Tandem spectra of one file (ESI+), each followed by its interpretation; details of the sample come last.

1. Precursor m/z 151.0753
S, over 30%: 123.0802 [C8H11O+]. M, 5 to 30%: 81.0699 [C6H9+] / 93.0698 [C7H9+] / 95.0854 [C7H11+] / 105.0698 [C8H9+] / 109.0647 [C7H9O+] / 133.0646 [C9H9O+] / 151.0752 [C9H11O2+ (precursor)]. W, up to 5%: 79.0543 [C6H7+] / 91.0541 / 95.0490 [C6H7O+] / 107.0853 [C8H11+] / 109.1010.
Result: Composition C9H11O2+; not identified further. Possibly formed in the source. (p = 1.00). It comes off at 2.1 min.

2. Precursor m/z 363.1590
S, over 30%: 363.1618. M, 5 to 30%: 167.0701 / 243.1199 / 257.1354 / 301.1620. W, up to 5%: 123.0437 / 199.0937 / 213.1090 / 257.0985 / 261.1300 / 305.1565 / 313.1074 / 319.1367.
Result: No annotation. It comes off at 2.1 min.

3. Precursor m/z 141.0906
S, over 30%: 85.0284 [C4H5O2+] / 95.0854 [C7H11+] / 97.0646 [C6H9O+] / 141.0907 [C8H13O2+ (precursor)]. M, 5 to 30%: 79.0544 [C6H7+] / 81.0699 [C6H9+] / 85.0647 [C5H9O+] / 95.0490 [C6H7O+] / 99.0439 [C5H7O2+] / 113.0595 [C6H9O2+] / 123.0801 [C8H11O+]. W, up to 5%: 93.0698 [C7H9+] / 99.0803 [C6H11O+] / 113.0958 [C7H13O+].
Result: Composition C8H13O2+; not identified further. Possibly formed in the source. (p = 1.00). It comes off at 2.2 min.

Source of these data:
Source given for the study: Homo sapiens
MS platform: Q Exactive
This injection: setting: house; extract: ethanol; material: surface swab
Study: Homechem LCMS data
